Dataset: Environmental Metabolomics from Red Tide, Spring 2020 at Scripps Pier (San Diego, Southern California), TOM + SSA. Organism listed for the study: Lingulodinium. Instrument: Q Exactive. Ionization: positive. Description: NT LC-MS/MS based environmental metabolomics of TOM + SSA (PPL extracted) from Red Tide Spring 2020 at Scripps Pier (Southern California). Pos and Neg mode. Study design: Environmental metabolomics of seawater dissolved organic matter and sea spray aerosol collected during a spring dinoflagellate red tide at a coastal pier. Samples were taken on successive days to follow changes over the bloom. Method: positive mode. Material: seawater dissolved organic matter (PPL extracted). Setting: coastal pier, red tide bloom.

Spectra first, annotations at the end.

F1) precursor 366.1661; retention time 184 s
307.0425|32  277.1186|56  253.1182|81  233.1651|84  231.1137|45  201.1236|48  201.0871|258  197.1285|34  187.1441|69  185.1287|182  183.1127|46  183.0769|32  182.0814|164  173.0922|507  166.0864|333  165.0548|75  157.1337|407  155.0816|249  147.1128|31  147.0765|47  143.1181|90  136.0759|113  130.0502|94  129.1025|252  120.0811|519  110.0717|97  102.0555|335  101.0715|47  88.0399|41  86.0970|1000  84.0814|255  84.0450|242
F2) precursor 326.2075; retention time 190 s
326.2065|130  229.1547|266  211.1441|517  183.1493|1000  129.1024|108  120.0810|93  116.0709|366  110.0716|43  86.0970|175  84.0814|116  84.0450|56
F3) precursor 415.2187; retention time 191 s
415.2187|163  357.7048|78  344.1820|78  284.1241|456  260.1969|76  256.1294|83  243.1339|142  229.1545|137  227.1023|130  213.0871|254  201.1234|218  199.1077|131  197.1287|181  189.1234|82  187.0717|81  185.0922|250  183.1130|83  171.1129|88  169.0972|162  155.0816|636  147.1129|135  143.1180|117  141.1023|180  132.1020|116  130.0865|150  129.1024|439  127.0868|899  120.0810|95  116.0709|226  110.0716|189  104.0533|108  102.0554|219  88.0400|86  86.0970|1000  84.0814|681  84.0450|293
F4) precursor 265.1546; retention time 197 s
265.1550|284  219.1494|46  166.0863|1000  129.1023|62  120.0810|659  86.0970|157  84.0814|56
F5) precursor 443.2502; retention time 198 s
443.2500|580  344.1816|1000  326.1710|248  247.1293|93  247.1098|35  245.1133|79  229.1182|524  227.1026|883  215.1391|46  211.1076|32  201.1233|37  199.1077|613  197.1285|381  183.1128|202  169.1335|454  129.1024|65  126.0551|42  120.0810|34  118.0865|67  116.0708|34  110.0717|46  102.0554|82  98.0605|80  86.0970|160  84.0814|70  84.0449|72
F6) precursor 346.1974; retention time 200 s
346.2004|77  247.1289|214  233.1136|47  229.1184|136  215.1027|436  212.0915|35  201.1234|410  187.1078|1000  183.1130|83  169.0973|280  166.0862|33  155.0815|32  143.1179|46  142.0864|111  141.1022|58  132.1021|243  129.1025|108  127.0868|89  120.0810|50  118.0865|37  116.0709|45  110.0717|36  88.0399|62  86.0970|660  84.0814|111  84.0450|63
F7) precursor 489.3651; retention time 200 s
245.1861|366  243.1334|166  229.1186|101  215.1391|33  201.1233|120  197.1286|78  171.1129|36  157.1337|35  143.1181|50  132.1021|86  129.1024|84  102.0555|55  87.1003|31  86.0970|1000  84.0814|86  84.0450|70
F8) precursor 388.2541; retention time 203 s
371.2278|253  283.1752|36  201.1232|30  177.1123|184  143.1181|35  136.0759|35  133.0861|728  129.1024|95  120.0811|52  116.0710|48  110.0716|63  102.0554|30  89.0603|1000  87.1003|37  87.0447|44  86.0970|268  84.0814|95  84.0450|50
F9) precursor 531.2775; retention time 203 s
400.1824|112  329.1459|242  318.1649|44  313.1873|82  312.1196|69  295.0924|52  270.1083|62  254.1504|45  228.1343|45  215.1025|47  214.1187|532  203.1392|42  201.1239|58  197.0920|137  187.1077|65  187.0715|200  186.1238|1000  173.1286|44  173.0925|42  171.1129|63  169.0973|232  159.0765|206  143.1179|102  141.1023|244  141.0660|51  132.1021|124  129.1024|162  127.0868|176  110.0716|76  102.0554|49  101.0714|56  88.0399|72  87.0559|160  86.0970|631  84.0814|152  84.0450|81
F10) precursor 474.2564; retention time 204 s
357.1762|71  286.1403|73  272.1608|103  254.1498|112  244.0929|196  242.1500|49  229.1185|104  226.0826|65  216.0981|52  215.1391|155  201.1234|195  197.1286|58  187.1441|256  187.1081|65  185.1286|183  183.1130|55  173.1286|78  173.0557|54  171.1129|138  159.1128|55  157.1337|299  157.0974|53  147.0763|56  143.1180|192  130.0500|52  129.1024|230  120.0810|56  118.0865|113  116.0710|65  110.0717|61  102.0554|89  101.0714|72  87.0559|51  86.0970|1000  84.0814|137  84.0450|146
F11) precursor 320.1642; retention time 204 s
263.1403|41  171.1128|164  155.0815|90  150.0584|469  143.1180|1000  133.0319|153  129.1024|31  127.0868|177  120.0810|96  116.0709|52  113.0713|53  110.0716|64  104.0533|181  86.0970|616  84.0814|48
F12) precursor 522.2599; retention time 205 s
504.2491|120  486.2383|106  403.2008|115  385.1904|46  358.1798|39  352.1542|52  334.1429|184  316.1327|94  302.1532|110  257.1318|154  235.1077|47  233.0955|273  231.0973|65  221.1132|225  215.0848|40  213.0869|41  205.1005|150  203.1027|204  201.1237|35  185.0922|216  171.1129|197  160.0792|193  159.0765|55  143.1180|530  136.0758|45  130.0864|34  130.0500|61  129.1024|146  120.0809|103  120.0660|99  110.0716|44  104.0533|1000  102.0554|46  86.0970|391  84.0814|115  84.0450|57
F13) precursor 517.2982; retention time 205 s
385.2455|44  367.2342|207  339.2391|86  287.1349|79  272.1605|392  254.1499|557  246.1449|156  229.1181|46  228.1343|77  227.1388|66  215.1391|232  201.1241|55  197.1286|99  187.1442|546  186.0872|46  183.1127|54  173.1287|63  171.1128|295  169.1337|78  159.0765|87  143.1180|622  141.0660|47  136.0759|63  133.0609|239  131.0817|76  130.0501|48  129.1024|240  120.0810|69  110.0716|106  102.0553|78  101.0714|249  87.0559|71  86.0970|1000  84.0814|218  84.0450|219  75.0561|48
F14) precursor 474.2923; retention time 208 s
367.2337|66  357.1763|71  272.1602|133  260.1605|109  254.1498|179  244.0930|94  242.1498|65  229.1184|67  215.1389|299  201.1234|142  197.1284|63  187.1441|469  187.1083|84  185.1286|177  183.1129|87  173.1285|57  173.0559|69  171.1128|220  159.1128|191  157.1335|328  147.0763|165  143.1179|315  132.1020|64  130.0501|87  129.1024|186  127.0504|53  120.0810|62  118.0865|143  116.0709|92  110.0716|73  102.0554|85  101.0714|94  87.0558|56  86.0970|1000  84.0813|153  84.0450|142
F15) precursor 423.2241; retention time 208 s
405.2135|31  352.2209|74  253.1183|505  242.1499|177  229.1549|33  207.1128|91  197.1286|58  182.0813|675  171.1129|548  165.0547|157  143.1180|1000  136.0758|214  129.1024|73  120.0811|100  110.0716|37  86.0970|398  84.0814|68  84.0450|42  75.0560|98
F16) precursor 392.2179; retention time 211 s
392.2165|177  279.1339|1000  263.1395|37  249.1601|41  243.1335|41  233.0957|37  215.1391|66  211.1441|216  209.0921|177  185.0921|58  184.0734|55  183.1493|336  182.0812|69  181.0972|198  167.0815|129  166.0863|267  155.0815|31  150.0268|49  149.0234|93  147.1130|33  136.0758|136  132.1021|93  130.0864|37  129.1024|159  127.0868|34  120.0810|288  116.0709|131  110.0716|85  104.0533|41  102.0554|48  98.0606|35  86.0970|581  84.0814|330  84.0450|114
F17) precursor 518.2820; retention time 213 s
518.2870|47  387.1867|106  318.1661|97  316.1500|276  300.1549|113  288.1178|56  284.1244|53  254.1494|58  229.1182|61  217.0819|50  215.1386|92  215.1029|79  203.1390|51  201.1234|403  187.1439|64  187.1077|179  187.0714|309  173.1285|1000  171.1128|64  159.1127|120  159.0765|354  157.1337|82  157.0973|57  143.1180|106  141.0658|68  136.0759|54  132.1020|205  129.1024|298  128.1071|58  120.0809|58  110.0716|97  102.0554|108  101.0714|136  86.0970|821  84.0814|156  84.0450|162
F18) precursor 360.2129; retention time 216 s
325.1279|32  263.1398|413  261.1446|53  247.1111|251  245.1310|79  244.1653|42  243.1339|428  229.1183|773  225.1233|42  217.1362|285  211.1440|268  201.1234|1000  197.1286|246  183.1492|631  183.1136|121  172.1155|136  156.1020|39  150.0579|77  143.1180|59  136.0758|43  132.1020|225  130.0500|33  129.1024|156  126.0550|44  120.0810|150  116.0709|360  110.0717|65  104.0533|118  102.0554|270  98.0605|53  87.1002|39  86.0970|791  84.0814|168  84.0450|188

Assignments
F1 (366.1661): Ion C17H24N3O6+, likely [M+H]+ of C17H23N3O6; structure open.
Peak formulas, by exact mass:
- 277.1186 C14H17N2O4+
- 253.1182 C12H17N2O4+
- 233.1651 C14H21N2O+
- 231.1137 C13H15N2O2+
- 201.1236 C9H17N2O3+
- 201.0871 C8H13N2O4+
- 187.1441 C9H19N2O2+
- 185.1287 C9H17N2O2+
- 183.1127 C9H15N2O2+
- 182.0814 C9H12NO3+
- 173.0922 C7H13N2O3+
- 166.0864 C9H12NO2+
- 165.0548 C9H9O3+
- 157.1337 C8H17N2O+
- 155.0816 C7H11N2O2+
- 147.0765 C5H11N2O3+
- 143.1181 C7H15N2O+
- 136.0759 C8H10NO+
- 130.0502 C5H8NO3+
- 129.1025 C6H13N2O+
- 120.0811 C8H10N+
- 110.0717 C5H8N3+
- 102.0555 C4H8NO2+
- 101.0715 C4H9N2O+
- 88.0399 C3H6NO2+
- 86.0970 C5H12N+
- 84.0814 C5H10N+
- 84.0450 C4H6NO+
Candidates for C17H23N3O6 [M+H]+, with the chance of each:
- Glu-Ala-Phe, CC(NC(=O)C(N)CCC(=O)O)C(=O)NC(Cc1ccccc1)C(=O)O 0.48
- Ala-Glu-Phe, CC(N)C(=O)NC(CCC(=O)O)C(=O)NC(Cc1ccccc1)C(=O)O 0.05
- something else 0.47
F2 (326.2075): Ion C16H28N3O4+, likely [M+H]+ of C16H27N3O4; structure open.
Peak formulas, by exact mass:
- 326.2065 precursor
- 229.1547 C11H21N2O3+
- 211.1441 C11H19N2O2+
- 183.1493 C10H19N2O+
- 129.1024 C6H13N2O+
- 120.0810 C8H10N+
- 116.0709 C5H10NO2+
- 110.0716 C5H8N3+
- 86.0970 C5H12N+
- 84.0814 C5H10N+
- 84.0450 C4H6NO+
Candidates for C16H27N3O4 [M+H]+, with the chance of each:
- Pro-Ile-Pro, CCC(C)C(NC(=O)C1CCCN1)C(=O)N1CCCC1C(=O)O 0.47
- Pro-Leu-Pro, CC(C)CC(NC(=O)C1CCCN1)C(=O)N1CCCC1C(=O)O 0.14
- something else 0.39
F3 (415.2187): Ion C18H31N4O7+, likely [M+H]+ of C18H30N4O7; structure open.
Peak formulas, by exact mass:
- 415.2187 precursor
- 344.1820 C15H26N3O6+
- 284.1241 C12H18N3O5+
- 260.1969 C12H26N3O3+
- 256.1294 C11H18N3O4+
- 243.1339 C11H19N2O4+
- 229.1545 C11H21N2O3+
- 227.1023 C10H15N2O4+
- 213.0871 C9H13N2O4+
- 201.1234 C9H17N2O3+
- 199.1077 C9H15N2O3+
- 197.1287 C10H17N2O2+
- 189.1234 C8H17N2O3+
- 187.0717 C7H11N2O4+
- 185.0922 C8H13N2O3+
- 183.1130 C9H15N2O2+
- 171.1129 C8H15N2O2+
- 169.0972 C8H13N2O2+
- 155.0816 C7H11N2O2+
- 147.1129 C6H15N2O2+
- 143.1180 C7H15N2O+
- 141.1023 C7H13N2O+
- 132.1020 C6H14NO2+
- 130.0865 C6H12NO2+
- 129.1024 C6H13N2O+
- 127.0868 C6H11N2O+
- 120.0810 C8H10N+
- 116.0709 C5H10NO2+
- 110.0716 C5H8N3+
- 102.0554 C4H8NO2+
- 88.0400 C3H6NO2+
- 86.0970 C5H12N+
- 84.0814 C5H10N+
- 84.0450 C4H6NO+
F4 (265.1546): Ion C14H21N2O3+, likely [M+H]+ of C14H20N2O3; structure open. Likely class: Carboxylic acids and derivatives.
Peak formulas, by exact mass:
- 265.1550 precursor
- 219.1494 C13H19N2O+
- 166.0863 C9H12NO2+
- 129.1023 C6H13N2O+
- 120.0810 C8H10N+
- 86.0970 C5H12N+
- 84.0814 C5H10N+
Candidates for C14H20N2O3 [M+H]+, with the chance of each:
- Valylphenylalanine, CC(C)C(N)C(=O)NC(Cc1ccccc1)C(=O)O 0.30
- something else 0.70
F5 (443.2502): Ion C20H35N4O7+, likely [M+H]+ of C20H34N4O7; structure open. Likely class: Polypeptides.
Peak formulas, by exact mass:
- 443.2500 precursor
- 344.1816 C15H26N3O6+
- 326.1710 C15H24N3O5+
- 247.1293 C10H19N2O5+
- 245.1133 C10H17N2O5+
- 229.1182 C10H17N2O4+
- 227.1026 C10H15N2O4+
- 215.1391 C10H19N2O3+
- 199.1077 C9H15N2O3+
- 197.1285 C10H17N2O2+
- 183.1128 C9H15N2O2+
- 169.1335 C9H17N2O+
- 129.1024 C6H13N2O+
- 126.0551 C6H8NO2+
- 118.0865 C5H12NO2+
- 110.0717 C5H8N3+
- 102.0554 C4H8NO2+
- 98.0605 C5H8NO+
- 86.0970 C5H12N+
- 84.0814 C5H10N+
- 84.0449 C4H6NO+
Candidates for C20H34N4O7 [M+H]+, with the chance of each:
- CC(C)C(N)C(=O)N1CCCC1C(=O)NC(CCC(=O)O)C(=O)NC(C(=O)O)C(C)C (in silico) 0.12
- something else 0.88
F6 (346.1974): Ion C15H28N3O6+, likely [M+H]+ of C15H27N3O6; structure open. Likely class: Polypeptides.
Peak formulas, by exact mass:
- 346.2004 precursor
- 247.1289 C10H19N2O5+
- 233.1136 C9H17N2O5+
- 229.1184 C10H17N2O4+
- 215.1027 C9H15N2O4+
- 201.1234 C9H17N2O3+
- 187.1078 C8H15N2O3+
- 183.1130 C9H15N2O2+
- 169.0973 C8H13N2O2+
- 143.1179 C7H15N2O+
- 142.0864 C7H12NO2+
- 141.1022 C7H13N2O+
- 132.1021 C6H14NO2+
- 129.1025 C6H13N2O+
- 127.0868 C6H11N2O+
- 120.0810 C8H10N+
- 116.0709 C5H10NO2+
- 88.0399 C3H6NO2+
- 86.0970 C5H12N+
- 84.0814 C5H10N+
- 84.0450 C4H6NO+
Candidates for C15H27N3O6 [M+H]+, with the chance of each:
- Val-Asp-Ile, CCC(C)C(NC(=O)C(CC(=O)O)NC(=O)C(N)C(C)C)C(=O)O 0.06
- Asp-Val-Ile, CCC(C)C(NC(=O)C(NC(=O)C(N)CC(=O)O)C(C)C)C(=O)O 0.04
- Leu-Asp-Val, CC(C)CC(N)C(=O)NC(CC(=O)O)C(=O)NC(C(=O)O)C(C)C 0.04
- Val-Asp-Leu, CC(C)CC(NC(=O)C(CC(=O)O)NC(=O)C(N)C(C)C)C(=O)O 0.03
- Asp-Val-Leu, CC(C)CC(NC(=O)C(NC(=O)C(N)CC(=O)O)C(C)C)C(=O)O 0.03
- something else 0.80
F7 (489.3651): Composition C24H49N4O6+; not identified further. Likely class: Carboxylic acids and derivatives.
Peak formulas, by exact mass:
- 245.1861 C12H25N2O3+
- 243.1334 C11H19N2O4+
- 229.1186 C10H17N2O4+
- 201.1233 C9H17N2O3+
- 197.1286 C10H17N2O2+
- 143.1181 C7H15N2O+
- 132.1021 C6H14NO2+
- 129.1024 C6H13N2O+
- 102.0555 C4H8NO2+
- 86.0970 C5H12N+
- 84.0814 C5H10N+
- 84.0450 C4H6NO+
Candidates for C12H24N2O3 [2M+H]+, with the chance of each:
- Leucylleucine, CC(C)CC(N)C(=O)NC(CC(C)C)C(=O)O 0.28
- H-Leu-Ile-OH, CCC(C)C(NC(=O)C(N)CC(C)C)C(=O)O 0.10
- H-Ile-Leu-OH, CCC(C)C(N)C(=O)NC(CC(C)C)C(=O)O 0.09
- Isoleucylisoleucine, CCC(C)C(N)C(=O)NC(C(=O)O)C(C)CC 0.06
- something else 0.47
F8 (388.2541): Composition C16H38NO9+; not identified further. Likely class: Organooxygen compounds.
Peak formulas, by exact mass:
- 371.2278 C16H35O9+
- 177.1123 C8H17O4+
- 133.0861 C6H13O3+
- 89.0603 C4H9O2+
- 87.0447 C4H7O2+
F9 (531.2775): Ion C22H39N6O9+, likely [M+H]+ of C22H38N6O9; structure open. Likely class: Carboxylic acids and derivatives.
Peak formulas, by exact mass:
- 400.1824 C16H26N5O7+
- 329.1459 C13H21N4O6+
- 312.1196 C13H18N3O6+
- 295.0924 C13H15N2O6+
- 270.1083 C11H16N3O5+
- 254.1504 C12H20N3O3+
- 228.1343 C10H18N3O3+
- 215.1025 C9H15N2O4+
- 214.1187 C9H16N3O3+
- 203.1392 C9H19N2O3+
- 201.1239 C9H17N2O3+
- 197.0920 C9H13N2O3+
- 187.1077 C8H15N2O3+
- 187.0715 C7H11N2O4+
- 186.1238 C8H16N3O2+
- 173.1286 C8H17N2O2+
- 173.0925 C7H13N2O3+
- 171.1129 C8H15N2O2+
- 169.0973 C8H13N2O2+
- 159.0765 C6H11N2O3+
- 143.1179 C7H15N2O+
- 141.1023 C7H13N2O+
- 141.0660 C6H9N2O2+
- 132.1021 C6H14NO2+
- 129.1024 C6H13N2O+
- 127.0868 C6H11N2O+
- 110.0716 C5H8N3+
- 102.0554 C4H8NO2+
- 101.0714 C4H9N2O+
- 88.0399 C3H6NO2+
- 87.0559 C3H7N2O+
- 86.0970 C5H12N+
- 84.0814 C5H10N+
- 84.0450 C4H6NO+
F10 (474.2564): Ion C20H36N5O8+, likely [M+H]+ of C20H35N5O8; structure open.
Peak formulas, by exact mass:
- 357.1762 C15H25N4O6+
- 286.1403 C12H20N3O5+
- 272.1608 C12H22N3O4+
- 254.1498 C12H20N3O3+
- 244.0929 C9H14N3O5+
- 242.1500 C11H20N3O3+
- 229.1185 C10H17N2O4+
- 226.0826 C9H12N3O4+
- 216.0981 C8H14N3O4+
- 215.1391 C10H19N2O3+
- 201.1234 C9H17N2O3+
- 197.1286 C10H17N2O2+
- 187.1441 C9H19N2O2+
- 187.1081 C8H15N2O3+
- 185.1286 C9H17N2O2+
- 183.1130 C9H15N2O2+
- 173.1286 C8H17N2O2+
- 173.0557 C6H9N2O4+
- 171.1129 C8H15N2O2+
- 159.1128 C7H15N2O2+
- 157.1337 C8H17N2O+
- 157.0974 C7H13N2O2+
- 147.0763 C5H11N2O3+
- 143.1180 C7H15N2O+
- 130.0500 C5H8NO3+
- 129.1024 C6H13N2O+
- 120.0810 C8H10N+
- 118.0865 C5H12NO2+
- 116.0710 C5H10NO2+
- 110.0717 C5H8N3+
- 102.0554 C4H8NO2+
- 101.0714 C4H9N2O+
- 87.0559 C3H7N2O+
- 86.0970 C5H12N+
- 84.0814 C5H10N+
- 84.0450 C4H6NO+
F11 (320.1642): Ion C13H26N3O4S+, likely [M+H]+ of C13H25N3O4S; structure open. Likely class: Carboxylic acids and derivatives.
Peak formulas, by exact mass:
- 171.1128 C8H15N2O2+
- 155.0815 C7H11N2O2+
- 150.0584 C5H12NO2S+
- 143.1180 C7H15N2O+
- 133.0319 C5H9O2S+
- 127.0868 C6H11N2O+
- 120.0810 C8H10N+
- 116.0709 C5H10NO2+
- 113.0713 C5H9N2O+
- 110.0716 C5H8N3+
- 104.0533 C4H10NS+
- 86.0970 C5H12N+
- 84.0814 C5H10N+
Candidates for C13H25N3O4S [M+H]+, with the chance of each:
- Gly-Leu-Met, CSCCC(NC(=O)C(CC(C)C)NC(=O)CN)C(=O)O 0.21
- Gly-Ile-Met, CCC(C)C(NC(=O)CN)C(=O)NC(CCSC)C(=O)O 0.04
- something else 0.75
F12 (522.2599): Ion C21H40N5O8S+, likely [M+H]+ of C21H39N5O8S; structure open. Likely class: Carboxylic acids and derivatives.
Peak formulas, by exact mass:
- 504.2491 C21H38N5O7S+
- 486.2383 C21H36N5O6S+
- 403.2008 C17H31N4O5S+
- 352.1542 C13H26N3O6S+
- 334.1429 C13H24N3O5S+
- 316.1327 C13H22N3O4S+
- 302.1532 C13H24N3O3S+
- 235.1077 C12H15N2O3+
- 231.0973 C9H15N2O5+
- 221.1132 C8H17N2O5+
- 213.0869 C9H13N2O4+
- 203.1027 C8H15N2O4+
- 185.0922 C8H13N2O3+
- 171.1129 C8H15N2O2+
- 160.0792 C7H14NOS+
- 159.0765 C6H11N2O3+
- 143.1180 C7H15N2O+
- 136.0758 C8H10NO+
- 130.0500 C5H8NO3+
- 129.1024 C6H13N2O+
- 120.0809 C8H10N+
- 120.0660 C4H10NO3+
- 110.0716 C5H8N3+
- 104.0533 C4H10NS+
- 102.0554 C4H8NO2+
- 86.0970 C5H12N+
- 84.0814 C5H10N+
- 84.0450 C4H6NO+
F13 (517.2982): Ion C22H41N6O8+, likely [M+H]+ of C22H40N6O8; structure open.
Peak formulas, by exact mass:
- 385.2455 C18H33N4O5+
- 287.1349 C11H19N4O5+
- 272.1605 C12H22N3O4+
- 254.1499 C12H20N3O3+
- 246.1449 C10H20N3O4+
- 229.1181 C10H17N2O4+
- 228.1343 C10H18N3O3+
- 227.1388 C11H19N2O3+
- 215.1391 C10H19N2O3+
- 201.1241 C9H17N2O3+
- 197.1286 C10H17N2O2+
- 187.1442 C9H19N2O2+
- 186.0872 C7H12N3O3+
- 183.1127 C9H15N2O2+
- 173.1287 C8H17N2O2+
- 171.1128 C8H15N2O2+
- 169.1337 C9H17N2O+
- 159.0765 C6H11N2O3+
- 143.1180 C7H15N2O+
- 141.0660 C6H9N2O2+
- 136.0759 C8H10NO+
- 133.0609 C4H9N2O3+
- 131.0817 C5H11N2O2+
- 130.0501 C5H8NO3+
- 129.1024 C6H13N2O+
- 120.0810 C8H10N+
- 110.0716 C5H8N3+
- 102.0553 C4H8NO2+
- 101.0714 C4H9N2O+
- 87.0559 C3H7N2O+
- 86.0970 C5H12N+
- 84.0814 C5H10N+
- 84.0450 C4H6NO+
- 75.0561 C2H7N2O+
F14 (474.2923): Ion C21H40N5O7+, likely [M+H]+ of C21H39N5O7; structure open.
Peak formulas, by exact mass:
- 367.2337 C18H31N4O4+
- 357.1763 C15H25N4O6+
- 272.1602 C12H22N3O4+
- 260.1605 C11H22N3O4+
- 254.1498 C12H20N3O3+
- 244.0930 C9H14N3O5+
- 242.1498 C11H20N3O3+
- 229.1184 C10H17N2O4+
- 215.1389 C10H19N2O3+
- 201.1234 C9H17N2O3+
- 197.1284 C10H17N2O2+
- 187.1441 C9H19N2O2+
- 187.1083 C8H15N2O3+
- 185.1286 C9H17N2O2+
- 183.1129 C9H15N2O2+
- 173.1285 C8H17N2O2+
- 173.0559 C6H9N2O4+
- 171.1128 C8H15N2O2+
- 159.1128 C7H15N2O2+
- 157.1335 C8H17N2O+
- 147.0763 C5H11N2O3+
- 143.1179 C7H15N2O+
- 132.1020 C6H14NO2+
- 130.0501 C5H8NO3+
- 129.1024 C6H13N2O+
- 127.0504 C5H7N2O2+
- 120.0810 C8H10N+
- 118.0865 C5H12NO2+
- 116.0709 C5H10NO2+
- 110.0716 C5H8N3+
- 102.0554 C4H8NO2+
- 101.0714 C4H9N2O+
- 87.0558 C3H7N2O+
- 86.0970 C5H12N+
- 84.0813 C5H10N+
- 84.0450 C4H6NO+
F15 (423.2241): Ion C20H31N4O6+, likely [M+H]+ of C20H30N4O6; structure open. Likely class: Polypeptides.
Peak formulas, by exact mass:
- 253.1183 C12H17N2O4+
- 242.1499 C11H20N3O3+
- 207.1128 C11H15N2O2+
- 197.1286 C10H17N2O2+
- 182.0813 C9H12NO3+
- 171.1129 C8H15N2O2+
- 165.0547 C9H9O3+
- 143.1180 C7H15N2O+
- 136.0758 C8H10NO+
- 129.1024 C6H13N2O+
- 120.0811 C8H10N+
- 86.0970 C5H12N+
- 84.0814 C5H10N+
- 84.0450 C4H6NO+
- 75.0560 C2H7N2O+
F16 (392.2179): Ion C20H30N3O5+, likely [M+H]+ of C20H29N3O5; structure open.
Peak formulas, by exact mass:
- 392.2165 precursor
- 279.1339 C14H19N2O4+
- 249.1601 C14H21N2O2+
- 243.1335 C11H19N2O4+
- 215.1391 C10H19N2O3+
- 211.1441 C11H19N2O2+
- 209.0921 C10H13N2O3+
- 185.0921 C8H13N2O3+
- 183.1493 C10H19N2O+
- 182.0812 C9H12NO3+
- 181.0972 C9H13N2O2+
- 167.0815 C8H11N2O2+
- 166.0863 C9H12NO2+
- 149.0234 C8H5O3+
- 136.0758 C8H10NO+
- 132.1021 C6H14NO2+
- 129.1024 C6H13N2O+
- 120.0810 C8H10N+
- 116.0709 C5H10NO2+
- 110.0716 C5H8N3+
- 102.0554 C4H8NO2+
- 86.0970 C5H12N+
- 84.0814 C5H10N+
- 84.0450 C4H6NO+
F17 (518.2820): Ion C22H40N5O9+, likely [M+H]+ of C22H39N5O9; structure open.
Peak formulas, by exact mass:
- 518.2870 precursor
- 387.1867 C16H27N4O7+
- 318.1661 C13H24N3O6+
- 316.1500 C13H22N3O6+
- 300.1549 C13H22N3O5+
- 284.1244 C12H18N3O5+
- 254.1494 C12H20N3O3+
- 229.1182 C10H17N2O4+
- 217.0819 C8H13N2O5+
- 215.1386 C10H19N2O3+
- 215.1029 C9H15N2O4+
- 203.1390 C9H19N2O3+
- 201.1234 C9H17N2O3+
- 187.1439 C9H19N2O2+
- 187.1077 C8H15N2O3+
- 187.0714 C7H11N2O4+
- 173.1285 C8H17N2O2+
- 171.1128 C8H15N2O2+
- 159.1127 C7H15N2O2+
- 159.0765 C6H11N2O3+
- 157.1337 C8H17N2O+
- 157.0973 C7H13N2O2+
- 143.1180 C7H15N2O+
- 141.0658 C6H9N2O2+
- 136.0759 C8H10NO+
- 132.1020 C6H14NO2+
- 129.1024 C6H13N2O+
- 128.1071 C7H14NO+
- 120.0809 C8H10N+
- 110.0716 C5H8N3+
- 102.0554 C4H8NO2+
- 101.0714 C4H9N2O+
- 86.0970 C5H12N+
- 84.0814 C5H10N+
- 84.0450 C4H6NO+
F18 (360.2129): Ion C16H30N3O6+, likely [M+H]+ of C16H29N3O6; structure open.
Peak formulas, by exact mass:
- 263.1398 C14H19N2O3+
- 261.1446 C11H21N2O5+
- 244.1653 C11H22N3O3+
- 243.1339 C11H19N2O4+
- 229.1183 C10H17N2O4+
- 225.1233 C11H17N2O3+
- 211.1440 C11H19N2O2+
- 201.1234 C9H17N2O3+
- 197.1286 C10H17N2O2+
- 183.1492 C10H19N2O+
- 183.1136 C9H15N2O2+
- 143.1180 C7H15N2O+
- 136.0758 C8H10NO+
- 132.1020 C6H14NO2+
- 129.1024 C6H13N2O+
- 126.0550 C6H8NO2+
- 120.0810 C8H10N+
- 116.0709 C5H10NO2+
- 110.0717 C5H8N3+
- 102.0554 C4H8NO2+
- 98.0605 C5H8NO+
- 86.0970 C5H12N+
- 84.0814 C5H10N+
- 84.0450 C4H6NO+
